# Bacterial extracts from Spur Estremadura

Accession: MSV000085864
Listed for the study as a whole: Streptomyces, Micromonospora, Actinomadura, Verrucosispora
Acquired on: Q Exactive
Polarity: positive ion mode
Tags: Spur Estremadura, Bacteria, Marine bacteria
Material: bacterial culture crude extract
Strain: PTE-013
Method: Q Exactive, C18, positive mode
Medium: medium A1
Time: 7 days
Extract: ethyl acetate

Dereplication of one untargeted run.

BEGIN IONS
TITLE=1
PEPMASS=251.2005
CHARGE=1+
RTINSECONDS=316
79.0548 9 C6H7+ (loss of C10H20O2)
81.0704 70 C6H9+ (loss of C10H18O2)
93.0703 16 C7H9+ (loss of C9H18O2)
95.0859 100 C7H11+ (loss of C9H16O2)
107.0859 15 C8H11+ (loss of C8H16O2)
109.1015 70 C8H13+ (loss of C8H14O2)
119.0857 9 C9H11+ (loss of C7H16O2)
121.1013 20 C9H13+ (loss of C7H14O2)
123.1169 25 C9H15+ (loss of C7H12O2)
133.1012 13 C10H13+ (loss of C6H14O2)
135.1168 15 C10H15+ (loss of C6H12O2)
145.1011 9
149.1324 11 C11H17+ (loss of C5H10O2)
159.1167 11
161.1323 17 C12H17+ (loss of C4H10O2)
215.1792 30 C16H23+ (loss of 2 H2O)
233.1898 16 C16H25O+ (loss of H2O)
251.2003 44 precursor
END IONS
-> Composition C16H27O2+; not identified further. Confidence 1.00.

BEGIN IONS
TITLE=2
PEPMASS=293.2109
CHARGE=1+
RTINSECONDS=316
81.0691 32 C6H9+
93.0689 37
95.0845 25
105.0688 23
107.0844 22
119.0857 23 C9H11+ (loss of C9H18O3)
133.1012 26 C10H13+ (loss of C8H16O3)
135.1168 31 C10H15+ (loss of C8H14O3)
145.1012 27 C11H13+ (loss of C7H16O3)
147.1168 27 C11H15+ (loss of C7H14O3)
159.1168 23 C12H15+ (loss of C6H14O3)
161.1324 23 C12H17+ (loss of C6H12O3)
171.1167 46
173.1325 26 C13H17+ (loss of C5H12O3)
189.1273 22 C13H17O+ (loss of C5H12O2)
257.1897 36 C18H25O+ (loss of 2 H2O)
275.2003 100 C18H27O2+ (loss of H2O)
293.2106 26 precursor
END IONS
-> Composition C18H29O3+; not identified further. Confidence 1.00.

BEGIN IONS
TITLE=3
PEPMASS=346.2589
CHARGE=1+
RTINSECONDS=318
81.0704 21 C6H9+
93.0703 13 C7H9+
121.1012 17 C9H13+
133.1011 13 C10H13+
137.0960 15 C9H13O+
145.1010 13 C11H13+
147.1167 13 C11H15+ (loss of C7H21NO5)
161.1323 20 C12H17+ (loss of C6H19NO5)
171.1166 30 C13H15+ (loss of C5H21NO5)
173.1323 18 C13H17+ (loss of C5H19NO5)
187.1479 11 C14H19+ (loss of C4H17NO5)
189.1272 14 C13H17O+ (loss of C5H19NO4)
207.1377 15
229.1949 18 C17H25+ (loss of CH11NO5)
239.1790 13
257.1896 36 C18H25O+ (loss of H11NO4)
275.2002 100 C18H27O2+ (loss of H9NO3)
293.2105 18 C18H29O3+ (loss of 2 H2O + NH3)
END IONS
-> C18H36NO5+; most likely C18H32O5 as [M+NH4]+. No structure assigned. Confidence 0.93.

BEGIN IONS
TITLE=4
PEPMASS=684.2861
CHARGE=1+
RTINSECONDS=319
89.0602 64 C4H9O2+
133.0859 20 C6H13O3+
149.0232 100 C8H5O3+
177.1121 8 C8H17O4+
193.0494 33 C10H9O4+
237.0754 16 C12H13O5+
281.1017 26 C14H17O6+
325.1279 10 C16H21O7+
473.1440 13
561.1961 7
END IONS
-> C32H46NO15+; most likely C32H42O15 as [M+NH4]+. No structure assigned. Likely class: Benzene and substituted derivatives. Confidence 0.95.
Chance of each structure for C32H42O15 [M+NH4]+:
- O=C(OCCOCCO)c1ccccc1C(=O)OCCOCCOC(=O)c1ccccc1C(=O)OCCOCCOCCOCCO (in silico) 0.16
- something else 0.84

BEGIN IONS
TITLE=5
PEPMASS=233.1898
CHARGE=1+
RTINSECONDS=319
81.0704 10 C6H9+ (loss of C10H16O)
91.0546 8 C7H7+ (loss of C9H18O)
93.0703 9 C7H9+ (loss of C9H16O)
95.0859 10 C7H11+ (loss of C9H14O)
119.0857 11 C9H11+ (loss of C7H14O)
121.1013 13 C9H13+ (loss of C7H12O)
131.0855 19 C10H11+ (loss of C6H14O)
133.1012 18 C10H13+ (loss of C6H12O)
135.1167 16 C10H15+ (loss of C6H10O)
145.1010 17 C11H13+ (loss of C5H12O)
147.1167 33 C11H15+ (loss of C5H10O)
149.1324 17 C11H17+ (loss of C5H8O)
159.1167 19 C12H15+ (loss of C4H10O)
173.1324 20 C13H17+ (loss of C3H8O)
187.1480 8 C14H19+ (loss of C2H6O)
189.1636 11 C14H21+ (loss of C2H4O)
215.1792 100 C16H23+ (loss of H2O)
233.1898 98 precursor
END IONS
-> Composition C16H25O+; not identified further. Confidence 1.00.

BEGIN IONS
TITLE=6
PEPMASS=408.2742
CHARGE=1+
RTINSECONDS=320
87.0445 22 C4H7O2+
88.0762 19 C4H10NO+
121.0649 5 C8H9O+
135.0441 5 C8H7O2+
148.0967 91 C6H14NO3+
149.0597 6 C9H9O2+
163.0752 17 C10H11O2+
177.0909 78 C11H13O2+
191.1065 61 C12H15O2+
205.1221 25 C13H17O2+
219.1375 4 C14H19O2+ (loss of C9H19NO3)
261.1846 100 C17H25O2+ (loss of C6H13NO3)
408.2739 86 precursor
END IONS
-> Best ion formula, uncertain: C23H38NO5+. Confidence 0.82.

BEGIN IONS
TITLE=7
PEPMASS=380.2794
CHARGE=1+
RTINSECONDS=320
87.0446 21 C4H7O2+
88.0762 23 C4H10NO+
148.0967 100 C6H14NO3+
149.0960 9 C10H13O+
163.1116 9 C11H15O+
177.1272 4
233.1898 13 C16H25O+ (loss of C6H13NO3)
380.2792 13 precursor
END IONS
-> Best ion formula, uncertain: C22H38NO4+. Confidence 0.90.

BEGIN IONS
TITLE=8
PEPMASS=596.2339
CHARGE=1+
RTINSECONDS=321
89.0602 31 C4H9O2+
133.0859 4
149.0233 100 C8H5O3+
193.0495 29 C10H9O4+
237.0755 14 C12H13O5+
281.1017 40 C14H17O6+
309.2032 6
310.2065 6
473.1440 29
END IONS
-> C28H38NO13+; most likely C28H34O13 as [M+NH4]+. No structure assigned. Confidence 0.99.
Chance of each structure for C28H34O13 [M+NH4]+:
- O=C(OCCOCCO)c1ccccc1C(=O)OCCOCCOC(=O)c1ccccc1C(=O)OCCOCCO 0.14
- something else 0.86

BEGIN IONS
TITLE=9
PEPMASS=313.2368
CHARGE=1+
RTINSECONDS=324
79.0547 14 C6H7+
81.0704 55 C6H9+
91.0546 16 C7H7+
93.0703 21 C7H9+
95.0859 36 C7H11+
99.0808 33 C6H11O+
105.0702 30 C8H9+
107.0858 21 C8H11+
119.0857 23 C9H11+ (loss of C9H22O4)
121.1013 36 C9H13+ (loss of C9H20O4)
123.1169 35 C9H15+ (loss of C9H18O4)
147.1167 100 C11H15+ (loss of C7H18O4)
151.1116 35 C10H15O+ (loss of C8H18O3)
161.1324 15 C12H17+ (loss of C6H16O4)
163.1116 21 C11H15O+ (loss of C7H18O3)
165.1273 67 C11H17O+ (loss of C7H16O3)
259.2054 19 C18H27O+ (loss of 3 H2O)
277.2159 41 C18H29O2+ (loss of 2 H2O)
END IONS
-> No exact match. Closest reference: FA 18:2;O3 ([M+H-H2O]+ 311.2217), shifted by +2.0157 (+H2). Ion formula C18H33O4+. Likely change: two more hydrogens (a reduced form). The link is tentative.

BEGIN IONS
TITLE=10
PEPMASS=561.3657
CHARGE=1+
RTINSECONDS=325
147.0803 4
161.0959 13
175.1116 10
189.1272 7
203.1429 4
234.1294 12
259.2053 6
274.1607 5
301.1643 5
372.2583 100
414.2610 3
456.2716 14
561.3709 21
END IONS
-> Unassigned.

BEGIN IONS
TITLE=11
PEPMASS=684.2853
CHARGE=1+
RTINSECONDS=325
89.0602 58 C4H9O2+
133.0860 17 C6H13O3+
149.0233 100 C8H5O3+
177.1122 6 C8H17O4+
193.0495 36 C10H9O4+
237.0755 17 C12H13O5+
281.1017 35 C14H17O6+
325.1281 11 C16H21O7+
353.2305 5
354.2325 5
473.1442 11
561.1946 9
END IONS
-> C32H46NO15+; most likely C32H42O15 as [M+NH4]+. No structure assigned. Likely class: Benzene and substituted derivatives. Confidence 0.95.
Chance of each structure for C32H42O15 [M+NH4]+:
- O=C(OCCOCCO)c1ccccc1C(=O)OCCOCCOC(=O)c1ccccc1C(=O)OCCOCCOCCOCCO (in silico) 0.16
- something else 0.84

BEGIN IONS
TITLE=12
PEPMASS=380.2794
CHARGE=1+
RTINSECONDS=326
87.0445 23 C4H7O2+
88.0762 25 C4H10NO+
121.0650 3
135.0804 3
148.0967 100 C6H14NO3+
149.0959 8 C10H13O+
163.1116 3
233.1898 15 C16H25O+ (loss of C6H13NO3)
380.2792 13 precursor
END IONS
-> Best ion formula, uncertain: C22H38NO4+. Confidence 0.90.

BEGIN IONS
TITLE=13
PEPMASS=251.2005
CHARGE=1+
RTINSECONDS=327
81.0704 100 C6H9+ (loss of C10H18O2)
83.0861 14 C6H11+ (loss of C10H16O2)
93.0703 20 C7H9+ (loss of C9H18O2)
95.0859 92 C7H11+ (loss of C9H16O2)
107.0859 19 C8H11+ (loss of C8H16O2)
109.1015 95 C8H13+ (loss of C8H14O2)
121.1013 24 C9H13+ (loss of C7H14O2)
123.1169 49 C9H15+ (loss of C7H12O2)
131.0855 14 C10H11+ (loss of C6H16O2)
133.1012 23 C10H13+ (loss of C6H14O2)
135.1168 28 C10H15+ (loss of C6H12O2)
139.1117 15 C9H15O+ (loss of C7H12O)
147.1167 65 C11H15+ (loss of C5H12O2)
149.1324 14 C11H17+ (loss of C5H10O2)
173.1325 14 C13H17+ (loss of C3H10O2)
215.1793 45 C16H23+ (loss of 2 H2O)
233.1897 37 C16H25O+ (loss of H2O)
251.2003 81 precursor
END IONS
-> Composition C16H27O2+; not identified further. Confidence 1.00.

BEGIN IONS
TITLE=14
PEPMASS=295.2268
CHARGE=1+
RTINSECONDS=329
79.0548 38 C6H7+
81.0704 88 C6H9+
93.0703 81 C7H9+
95.0859 73 C7H11+
97.0652 36 C6H9O+ (loss of C12H22O2)
107.0858 30 C8H11+ (loss of C10H20O3)
109.0650 21 C7H9O+ (loss of C11H22O2)
109.1015 33 C8H13+ (loss of C10H18O3)
119.0857 42 C9H11+ (loss of C9H20O3)
121.1013 100 C9H13+ (loss of C9H18O3)
135.1168 31 C10H15+ (loss of C8H16O3)
137.0960 51 C9H13O+ (loss of C9H18O2)
139.1117 75 C9H15O+ (loss of C9H16O2)
147.1167 21 C11H15+ (loss of C7H16O3)
149.1324 25 C11H17+ (loss of C7H14O3)
259.2054 27 C18H27O+ (loss of 2 H2O)
277.2159 79 C18H29O2+ (loss of H2O)
295.2264 34 precursor
END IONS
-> Composition C18H31O3+; not identified further. Confidence 1.00.

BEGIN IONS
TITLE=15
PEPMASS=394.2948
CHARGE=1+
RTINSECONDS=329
87.0445 21 C4H7O2+
88.0762 23 C4H10NO+
148.0967 100 C6H14NO3+
149.0960 14 C10H13O+
163.1116 6 C11H15O+
247.2054 9 C17H27O+ (loss of C6H13NO3)
394.2965 17 precursor
END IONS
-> Best ion formula, uncertain: C23H40NO4+. Confidence 0.86.

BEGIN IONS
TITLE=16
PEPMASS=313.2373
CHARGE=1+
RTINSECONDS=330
81.0704 90 C6H9+
83.0860 36 C6H11+
93.0703 45 C7H9+
95.0859 56 C7H11+
105.0702 30 C8H9+
107.0858 41 C8H11+
109.0650 72 C7H9O+
119.0857 32 C9H11+ (loss of C9H22O4)
121.1012 50 C9H13+ (loss of C9H20O4)
133.1011 31 C10H13+ (loss of C8H20O4)
135.1168 33 C10H15+ (loss of C8H18O4)
137.0596 69
147.1167 55 C11H15+ (loss of C7H18O4)
149.1323 54 C11H17+ (loss of C7H16O4)
241.1947 35 C18H25+ (loss of H8O4)
259.2053 42 C18H27O+ (loss of 3 H2O)
277.2159 100 C18H29O2+ (loss of 2 H2O)
295.2267 46 C18H31O3+ (loss of H2O)
END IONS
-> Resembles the [M+H-H2O]+ spectrum of FA 18:2;O3 (m/z 311.2217); the precursor differs by +H2. That gives C18H33O4+. The scaffold is a hypothesis.

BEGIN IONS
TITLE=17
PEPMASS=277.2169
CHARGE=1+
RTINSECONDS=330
79.0548 21 C6H7+ (loss of C12H22O2)
81.0704 49 C6H9+ (loss of C12H20O2)
91.0547 12 C7H7+ (loss of C11H22O2)
93.0703 45 C7H9+ (loss of C11H20O2)
95.0859 44 C7H11+ (loss of C11H18O2)
105.0701 15 C8H9+ (loss of C10H20O2)
107.0858 35 C8H11+ (loss of C10H18O2)
109.1014 16 C8H13+ (loss of C10H16O2)
119.0856 13 C9H11+ (loss of C9H18O2)
121.1013 46 C9H13+ (loss of C9H16O2)
133.1012 20 C10H13+ (loss of C8H16O2)
135.1168 87 C10H15+ (loss of C8H14O2)
147.1167 16 C11H15+ (loss of C7H14O2)
149.1323 37 C11H17+ (loss of C7H12O2)
159.1166 16 C12H15+ (loss of C6H14O2)
241.1951 15 C18H25+ (loss of 2 H2O)
259.2053 18 C18H27O+ (loss of H2O)
277.2159 100 precursor
END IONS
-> Composition C18H29O2+; not identified further. Confidence 1.00.

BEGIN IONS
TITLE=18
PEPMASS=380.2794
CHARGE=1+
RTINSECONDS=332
87.0445 23 C4H7O2+
88.0761 23 C4H10NO+
121.0649 7 C8H9O+
135.0803 8 C9H11O+
148.0966 100 C6H14NO3+
149.0959 8 C10H13O+
233.1897 18 C16H25O+ (loss of C6H13NO3)
380.2792 14 precursor
END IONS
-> Best ion formula, uncertain: C22H38NO4+. Confidence 0.90.

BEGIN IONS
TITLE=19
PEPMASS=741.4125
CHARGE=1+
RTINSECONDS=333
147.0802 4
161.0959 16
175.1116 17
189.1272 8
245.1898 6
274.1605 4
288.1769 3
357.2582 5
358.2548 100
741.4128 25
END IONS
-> Unknown.

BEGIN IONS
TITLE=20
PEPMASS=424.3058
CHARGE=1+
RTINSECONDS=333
148.0967 20
161.0959 15 C11H13O+
175.1116 30 C12H15O+
189.1272 11 C13H17O+
192.1227 9 C8H18NO4+
235.1481 12
245.1535 13
245.1900 20 C17H25O+ (loss of C7H17NO4)
253.1586 14
271.1689 24
297.1844 8
317.2260 18
335.2366 44 C24H31O+ (loss of H11NO4)
353.2471 100 C24H33O2+ (loss of H9NO3)
371.2576 44 C24H35O3+ (loss of 2 H2O + NH3)
389.2685 22 C24H37O4+ (loss of H2O + NH3)
392.2791 26 C23H38NO4+ (loss of CH4O)
424.3057 9 precursor
END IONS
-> Composition C24H42NO5+; not identified further. Likely class: Steroids and steroid derivatives. Confidence 1.00.

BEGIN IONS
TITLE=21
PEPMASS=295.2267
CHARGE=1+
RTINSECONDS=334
79.0548 29 C6H7+
81.0704 86 C6H9+
83.0860 26 C6H11+
93.0703 59 C7H9+
95.0859 55 C7H11+
105.0702 24 C8H9+ (loss of C10H22O3)
107.0858 48 C8H11+ (loss of C10H20O3)
109.1014 26 C8H13+ (loss of C10H18O3)
119.0856 26 C9H11+ (loss of C9H20O3)
121.1013 57 C9H13+ (loss of C9H18O3)
133.1012 33 C10H13+ (loss of C8H18O3)
135.1167 91 C10H15+ (loss of C8H16O3)
147.1167 28 C11H15+ (loss of C7H16O3)
149.1324 41 C11H17+ (loss of C7H14O3)
159.1167 27 C12H15+ (loss of C6H16O3)
241.1948 27 C18H25+ (loss of 3 H2O)
259.2054 27 C18H27O+ (loss of 2 H2O)
277.2159 100 C18H29O2+ (loss of H2O)
END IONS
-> Composition C18H31O3+; not identified further. Confidence 1.00.

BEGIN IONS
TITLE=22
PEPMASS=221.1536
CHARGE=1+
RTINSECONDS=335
79.0547 15 C6H7+ (loss of C8H14O2)
81.0704 18 C6H9+ (loss of C8H12O2)
91.0546 13 C7H7+ (loss of C7H14O2)
93.0703 30 C7H9+ (loss of C7H12O2)
105.0702 16 C8H9+ (loss of C6H12O2)
107.0858 17 C8H11+ (loss of C6H10O2)
119.0856 37 C9H11+ (loss of C5H10O2)
121.0649 34 C8H9O+ (loss of C6H12O)
121.1012 28 C9H13+ (loss of C5H8O2)
133.1011 12 C10H13+ (loss of C4H8O2)
147.0803 21 C10H11O+ (loss of C4H10O)
149.0960 13 C10H13O+ (loss of C4H8O)
159.1168 12 C12H15+ (loss of C2H6O2)
161.1323 78 C12H17+ (loss of C2H4O2)
175.1480 20 C13H19+ (loss of CH2O2)
185.1323 43 C14H17+ (loss of 2 H2O)
203.1429 51 C14H19O+ (loss of H2O)
221.1534 100 precursor
END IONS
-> Composition C14H21O2+; not identified further. Confidence 1.00.

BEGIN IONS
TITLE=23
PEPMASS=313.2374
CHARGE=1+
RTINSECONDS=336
81.0704 94 C6H9+
83.0860 35 C6H11+
87.0445 46 C4H7O2+
93.0703 52 C7H9+
95.0859 66 C7H11+
105.0701 34 C8H9+
107.0858 47 C8H11+
109.0650 54 C7H9O+
121.1012 58 C9H13+ (loss of C9H20O4)
133.1011 35 C10H13+ (loss of C8H20O4)
135.1167 51 C10H15+ (loss of C8H18O4)
137.0596 57 C8H9O2+ (loss of C10H24O2)
147.1167 66 C11H15+ (loss of C7H18O4)
149.1323 50 C11H17+ (loss of C7H16O4)
241.1948 35 C18H25+ (loss of H8O4)
259.2053 40 C18H27O+ (loss of 3 H2O)
277.2158 100 C18H29O2+ (loss of 2 H2O)
295.2263 37 C18H31O3+ (loss of H2O)
END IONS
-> Composition C18H33O4+; not identified further. Confidence 1.00.

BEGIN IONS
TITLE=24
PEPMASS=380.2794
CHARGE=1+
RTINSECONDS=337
87.0445 22 C4H7O2+
88.0761 22 C4H10NO+
121.0649 6 C8H9O+
135.0804 34 C9H11O+
148.0966 100 C6H14NO3+
149.0959 12 C10H13O+
233.1897 53 C16H25O+ (loss of C6H13NO3)
380.2791 22 precursor
END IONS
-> Best ion formula, uncertain: C22H38NO4+. Confidence 0.90.

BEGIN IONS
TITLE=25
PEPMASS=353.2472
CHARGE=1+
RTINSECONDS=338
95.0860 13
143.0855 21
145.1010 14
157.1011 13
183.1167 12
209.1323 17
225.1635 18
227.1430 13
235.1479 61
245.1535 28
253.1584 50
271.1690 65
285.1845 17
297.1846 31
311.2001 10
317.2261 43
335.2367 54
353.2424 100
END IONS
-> No annotation.

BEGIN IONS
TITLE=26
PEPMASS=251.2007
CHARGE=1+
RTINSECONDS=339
79.0548 22 C6H7+ (loss of C10H20O2)
81.0704 100 C6H9+ (loss of C10H18O2)
93.0703 43 C7H9+ (loss of C9H18O2)
95.0859 74 C7H11+ (loss of C9H16O2)
99.0808 38 C6H11O+ (loss of C10H16O)
107.0858 36 C8H11+ (loss of C8H16O2)
109.1014 42 C8H13+ (loss of C8H14O2)
119.0856 46 C9H11+ (loss of C7H16O2)
121.1013 49 C9H13+ (loss of C7H14O2)
123.1169 30 C9H15+ (loss of C7H12O2)
131.0855 21 C10H11+ (loss of C6H16O2)
135.1168 46 C10H15+ (loss of C6H12O2)
149.0960 26 C10H13O+ (loss of C6H14O)
163.1115 20 C11H15O+ (loss of C5H12O)
167.1429 20 C11H19O+ (loss of C5H8O)
215.1792 30 C16H23+ (loss of 2 H2O)
233.1898 31 C16H25O+ (loss of H2O)
251.2002 72 precursor
END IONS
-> Composition C16H27O2+; not identified further. Confidence 1.00.

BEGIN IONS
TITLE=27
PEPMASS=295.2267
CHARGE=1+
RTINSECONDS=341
79.0547 31 C6H7+
81.0703 66 C6H9+
93.0702 51 C7H9+
95.0858 60 C7H11+
105.0701 22 C8H9+ (loss of C10H22O3)
107.0857 44 C8H11+ (loss of C10H20O3)
109.1013 29 C8H13+ (loss of C10H18O3)
119.0856 24 C9H11+ (loss of C9H20O3)
121.1012 64 C9H13+ (loss of C9H18O3)
133.1010 26 C10H13+ (loss of C8H18O3)
135.1167 58 C10H15+ (loss of C8H16O3)
147.1166 27 C11H15+ (loss of C7H16O3)
149.1322 42 C11H17+ (loss of C7H14O3)
161.1322 23 C12H17+ (loss of C6H14O3)
187.1478 37
241.1946 22 C18H25+ (loss of 3 H2O)
259.2051 25 C18H27O+ (loss of 2 H2O)
277.2157 100 C18H29O2+ (loss of H2O)
END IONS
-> Composition C18H31O3+; not identified further. Confidence 1.00.

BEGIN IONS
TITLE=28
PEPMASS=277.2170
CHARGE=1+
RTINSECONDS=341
79.0548 21 C6H7+ (loss of C12H22O2)
81.0704 29 C6H9+ (loss of C12H20O2)
87.0445 19 C4H7O2+ (loss of C14H22)
93.0703 36 C7H9+ (loss of C11H20O2)
95.0859 30 C7H11+ (loss of C11H18O2)
105.0701 11 C8H9+ (loss of C10H20O2)
107.0857 32 C8H11+ (loss of C10H18O2)
109.1014 16 C8H13+ (loss of C10H16O2)
119.0856 15 C9H11+ (loss of C9H18O2)
121.1012 40 C9H13+ (loss of C9H16O2)
133.1011 15 C10H13+ (loss of C8H16O2)
135.1167 40 C10H15+ (loss of C8H14O2)
147.1167 14 C11H15+ (loss of C7H14O2)
149.1323 47 C11H17+ (loss of C7H12O2)
187.1480 18 C14H19+ (loss of C4H10O2)
241.1946 12 C18H25+ (loss of 2 H2O)
259.2053 13 C18H27O+ (loss of H2O)
277.2159 100 precursor
END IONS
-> Composition C18H29O2+; not identified further. Confidence 1.00.

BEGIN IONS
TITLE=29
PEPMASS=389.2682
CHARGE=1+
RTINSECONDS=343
87.0444 11 C4H7O2+
88.0762 16
95.0860 11 C7H11+
175.1118 11 C12H15O+
209.1323 10 C16H17+ (loss of C8H20O4)
227.1429 11 C16H19O+ (loss of C8H18O3)
235.1480 15
243.1371 10 C16H19O2+ (loss of C8H18O2)
245.1535 20 C16H21O2+ (loss of C8H16O2)
253.1584 14
271.1686 19 C18H23O2+ (loss of C6H14O2)
317.2263 29 C24H29+ (loss of H8O4)
335.2365 66 C24H31O+ (loss of 3 H2O)
348.1388 14
353.2482 100 C24H33O2+ (loss of 2 H2O)
371.1282 14
371.2582 39 C24H35O3+ (loss of H2O)
389.2692 13 precursor
END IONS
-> Composition C24H37O4+; not identified further. Likely class: Steroids and steroid derivatives. Confidence 1.00.
